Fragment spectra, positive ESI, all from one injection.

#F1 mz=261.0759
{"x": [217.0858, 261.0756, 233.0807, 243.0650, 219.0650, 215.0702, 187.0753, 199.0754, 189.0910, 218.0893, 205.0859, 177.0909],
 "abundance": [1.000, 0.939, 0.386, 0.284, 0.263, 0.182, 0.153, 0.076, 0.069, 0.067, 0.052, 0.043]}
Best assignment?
The ion is C14H13O5+. (p = 1.00). Elutes at 3.5 min.
Peak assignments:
- 261.0756 precursor
- 243.0650 C14H11O4+ loss of H2O
- 233.0807 C13H13O4+ loss of CO
- 219.0650 C12H11O4+ loss of C2H2O
- 217.0858 C13H13O3+ loss of CO2
- 215.0702 C13H11O3+ loss of CH2O2
- 205.0859 C12H13O3+ loss of C2O2
- 199.0754 C13H11O2+ loss of CH2O3
- 189.0910 C12H13O2+ loss of C2O3
- 187.0753 C12H11O2+ loss of C2H2O3
- 177.0909 C11H13O2+ loss of C3O3

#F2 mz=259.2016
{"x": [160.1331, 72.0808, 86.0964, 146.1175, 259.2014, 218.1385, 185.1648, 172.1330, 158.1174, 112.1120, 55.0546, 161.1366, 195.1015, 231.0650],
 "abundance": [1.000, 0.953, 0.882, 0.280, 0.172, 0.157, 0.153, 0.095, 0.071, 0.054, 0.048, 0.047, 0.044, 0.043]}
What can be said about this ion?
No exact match. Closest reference: H-Leu-Ile-OH, CCC(C)C(NC(=O)C(N)CC(C)C)C(=O)O ([M+H]+ 245.1860), shifted by +14.0157 (+CH2). That gives C13H26N2O3 ([M+H]+). The formula is firmer than the structure. Elutes at 3.4 min.
Peak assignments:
- 259.2014 precursor
- 185.1648 C10H21N2O+ loss of C3H6O2
- 160.1331 C8H18NO2+ loss of C5H9NO
- 146.1175 C7H16NO2+
- 86.0964 C5H12N+
- 72.0808 C4H10N+
- 55.0546 C4H7+

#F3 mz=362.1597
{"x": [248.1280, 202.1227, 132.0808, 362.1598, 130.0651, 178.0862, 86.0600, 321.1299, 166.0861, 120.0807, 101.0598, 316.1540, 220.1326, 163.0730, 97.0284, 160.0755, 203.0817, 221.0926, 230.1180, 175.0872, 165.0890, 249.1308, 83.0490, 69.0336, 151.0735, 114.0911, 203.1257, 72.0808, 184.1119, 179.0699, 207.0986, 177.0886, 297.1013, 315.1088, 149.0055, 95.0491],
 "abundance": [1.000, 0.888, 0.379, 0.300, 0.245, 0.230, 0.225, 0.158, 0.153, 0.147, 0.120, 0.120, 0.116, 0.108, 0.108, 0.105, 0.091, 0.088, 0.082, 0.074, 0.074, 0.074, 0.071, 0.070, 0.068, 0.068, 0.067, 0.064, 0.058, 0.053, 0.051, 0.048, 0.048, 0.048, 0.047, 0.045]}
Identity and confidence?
Likely formula C19H23NO6 ([M+H]+, ion C19H24NO6+). Class: Carboxylic acids and derivatives. (p = 0.96). Elutes at 3.4 min.
Peak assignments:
- 362.1598 precursor
- 316.1540 C18H22NO4+ loss of CH2O2
- 248.1280 C14H18NO3+
- 230.1180 C14H16NO2+
- 220.1326 C13H18NO2+
- 202.1227 C13H16NO+
- 184.1119 C13H14N+
- 179.0699 C10H11O3+
- 178.0862 C10H12NO2+
- 166.0861 C9H12NO2+
- 160.0755 C10H10NO+
- 132.0808 C9H10N+
- 130.0651 C9H8N+
- 120.0807 C8H10N+
- 114.0911 C6H12NO+
- 101.0598 C5H9O2+
- 97.0284 C5H5O2+
- 95.0491 C6H7O+
- 86.0600 C4H8NO+
- 83.0490 C5H7O+
- 72.0808 C4H10N+
- 69.0336 C4H5O+

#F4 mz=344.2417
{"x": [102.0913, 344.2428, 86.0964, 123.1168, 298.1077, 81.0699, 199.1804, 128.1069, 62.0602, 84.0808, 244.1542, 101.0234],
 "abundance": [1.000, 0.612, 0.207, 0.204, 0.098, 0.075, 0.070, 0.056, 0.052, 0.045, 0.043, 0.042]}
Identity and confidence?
Likely formula C18H33NO5 ([M+H]+, ion C18H34NO5+). (p = 0.90). Elutes at 3.4 min.
Peak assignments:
- 344.2428 precursor
- 244.1542 C12H22NO4+
- 128.1069 C7H14NO+
- 123.1168 C9H15+
- 102.0913 C5H12NO+
- 101.0234 C4H5O3+
- 86.0964 C5H12N+
- 84.0808 C5H10N+
- 81.0699 C6H9+
- 62.0602 C2H8NO+

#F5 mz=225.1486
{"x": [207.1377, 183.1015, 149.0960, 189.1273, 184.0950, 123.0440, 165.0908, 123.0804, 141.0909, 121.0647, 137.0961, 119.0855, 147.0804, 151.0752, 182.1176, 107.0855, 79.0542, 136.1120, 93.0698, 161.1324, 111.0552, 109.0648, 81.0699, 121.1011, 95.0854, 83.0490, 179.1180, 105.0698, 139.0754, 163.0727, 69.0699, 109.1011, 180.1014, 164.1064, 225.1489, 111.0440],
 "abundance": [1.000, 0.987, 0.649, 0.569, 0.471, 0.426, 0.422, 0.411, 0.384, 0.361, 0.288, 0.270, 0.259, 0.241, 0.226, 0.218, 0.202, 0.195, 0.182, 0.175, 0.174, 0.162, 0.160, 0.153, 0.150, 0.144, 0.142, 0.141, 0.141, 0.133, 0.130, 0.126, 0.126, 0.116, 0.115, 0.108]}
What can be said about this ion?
The ion is C13H21O3+. (p = 0.99). Elutes at 3.4 min.
Peak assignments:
- 225.1489 precursor
- 207.1377 C13H19O2+ loss of H2O
- 189.1273 C13H17O+ loss of 2 H2O
- 183.1015 C10H15O3+ loss of C3H6
- 165.0908 C10H13O2+ loss of C3H8O
- 161.1324 C12H17+ loss of CH2O2 + H2O
- 151.0752 C9H11O2+ loss of C4H10O
- 149.0960 C10H13O+ loss of C3H8O2
- 147.0804 C10H11O+ loss of C3H10O2
- 141.0909 C8H13O2+ loss of C5H8O
- 139.0754 C8H11O2+ loss of C5H10O
- 137.0961 C9H13O+ loss of C4H8O2
- 123.0804 C8H11O+
- 123.0440 C7H7O2+
- 121.1011 C9H13+
- 121.0647 C8H9O+
- 119.0855 C9H11+
- 111.0440 C6H7O2+
- 109.1011 C8H13+
- 109.0648 C7H9O+
- 107.0855 C8H11+
- 105.0698 C8H9+
- 95.0854 C7H11+
- 93.0698 C7H9+
- 83.0490 C5H7O+
- 81.0699 C6H9+
- 79.0542 C6H7+
- 69.0699 C5H9+

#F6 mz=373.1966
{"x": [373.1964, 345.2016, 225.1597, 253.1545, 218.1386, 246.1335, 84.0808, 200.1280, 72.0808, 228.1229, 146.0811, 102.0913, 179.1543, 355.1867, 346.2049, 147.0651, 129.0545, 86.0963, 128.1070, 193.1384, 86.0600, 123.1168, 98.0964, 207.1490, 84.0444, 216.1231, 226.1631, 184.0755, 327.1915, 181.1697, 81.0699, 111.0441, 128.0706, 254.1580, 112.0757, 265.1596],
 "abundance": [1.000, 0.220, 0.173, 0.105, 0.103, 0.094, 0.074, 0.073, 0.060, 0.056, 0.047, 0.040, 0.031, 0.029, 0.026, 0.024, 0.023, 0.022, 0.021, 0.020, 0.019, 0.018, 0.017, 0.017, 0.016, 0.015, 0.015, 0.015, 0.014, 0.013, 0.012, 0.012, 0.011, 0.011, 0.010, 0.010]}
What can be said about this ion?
Likely formula C17H28N2O7 ([M+H]+, ion C17H29N2O7+). (p = 0.83). Elutes at 3.4 min.
Peak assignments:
- 373.1964 precursor
- 355.1867 C17H27N2O6+ loss of H2O
- 345.2016 C16H29N2O6+ loss of CO
- 327.1915 C16H27N2O5+ loss of CH2O2
- 253.1545 C13H21N2O3+
- 246.1335 C11H20NO5+
- 228.1229 C11H18NO4+
- 225.1597 C12H21N2O2+
- 218.1386 C10H20NO4+
- 216.1231 C10H18NO4+
- 207.1490 C12H19N2O+
- 200.1280 C10H18NO3+
- 184.0755 C12H10NO+
- 181.1697 C11H21N2+
- 179.1543 C11H19N2+
- 147.0651 C6H11O4+
- 146.0811 C6H12NO3+
- 129.0545 C6H9O3+
- 128.1070 C7H14NO+
- 128.0706 C6H10NO2+
- 123.1168 C9H15+
- 112.0757 C6H10NO+
- 111.0441 C6H7O2+
- 102.0913 C5H12NO+
- 98.0964 C6H12N+
- 86.0963 C5H12N+
- 86.0600 C4H8NO+
- 84.0808 C5H10N+
- 84.0444 C4H6NO+
- 81.0699 C6H9+
- 72.0808 C4H10N+

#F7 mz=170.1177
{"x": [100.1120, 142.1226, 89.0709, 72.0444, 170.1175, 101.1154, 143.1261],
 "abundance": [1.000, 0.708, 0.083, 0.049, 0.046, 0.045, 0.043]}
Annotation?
The ion is C9H16NO2+. (p = 0.99). Elutes at 3.5 min.
Peak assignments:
- 170.1175 precursor
- 142.1226 C8H16NO+ loss of CO
- 100.1120 C6H14N+ loss of C3H2O2
- 72.0444 C3H6NO+ loss of C6H10O

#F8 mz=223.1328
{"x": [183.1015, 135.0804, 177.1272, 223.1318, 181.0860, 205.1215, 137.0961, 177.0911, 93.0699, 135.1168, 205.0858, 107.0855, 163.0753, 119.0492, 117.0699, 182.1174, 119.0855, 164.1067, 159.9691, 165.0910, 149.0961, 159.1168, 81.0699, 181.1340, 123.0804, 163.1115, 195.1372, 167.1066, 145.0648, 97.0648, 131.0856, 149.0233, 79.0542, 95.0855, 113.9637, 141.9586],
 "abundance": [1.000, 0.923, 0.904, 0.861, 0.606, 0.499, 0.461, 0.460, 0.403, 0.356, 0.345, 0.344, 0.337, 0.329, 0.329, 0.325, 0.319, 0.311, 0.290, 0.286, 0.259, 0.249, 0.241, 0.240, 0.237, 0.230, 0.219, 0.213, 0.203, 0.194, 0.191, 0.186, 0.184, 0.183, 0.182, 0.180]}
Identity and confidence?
The ion is C13H19O3+. (p = 0.99). Elutes at 3.5 min.
Peak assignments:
- 223.1318 precursor
- 205.1215 C13H17O2+ loss of H2O
- 195.1372 C12H19O2+ loss of CO
- 183.1015 C10H15O3+ loss of C3H4
- 181.0860 C10H13O3+ loss of C3H6
- 177.1272 C12H17O+ loss of CH2O2
- 177.0911 C11H13O2+ loss of C2H6O
- 167.1066 C10H15O2+ loss of C3H4O
- 165.0910 C10H13O2+ loss of C3H6O
- 163.1115 C11H15O+ loss of C2H4O2
- 163.0753 C10H11O2+ loss of C3H8O
- 159.1168 C12H15+ loss of CH2O2 + H2O
- 149.0961 C10H13O+ loss of C3H6O2
- 145.0648 C10H9O+ loss of C3H10O2
- 137.0961 C9H13O+ loss of C4H6O2
- 135.1168 C10H15+ loss of C3H4O3
- 135.0804 C9H11O+ loss of C4H8O2
- 131.0856 C10H11+ loss of C3H8O3
- 123.0804 C8H11O+
- 119.0855 C9H11+
- 119.0492 C8H7O+
- 117.0699 C9H9+
- 107.0855 C8H11+
- 97.0648 C6H9O+
- 95.0855 C7H11+
- 93.0699 C7H9+
- 81.0699 C6H9+
- 79.0542 C6H7+

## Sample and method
Source: Alternaria
Mass spectrometer: Q Exactive
Study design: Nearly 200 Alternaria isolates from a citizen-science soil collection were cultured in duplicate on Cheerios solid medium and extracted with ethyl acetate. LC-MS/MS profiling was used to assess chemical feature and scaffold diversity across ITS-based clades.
Material: fungal culture extract
Method: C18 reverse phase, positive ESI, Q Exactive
Time: 3 weeks
Extract: ethyl acetate
Data set: Chemical and Genetic Fungal Diversity
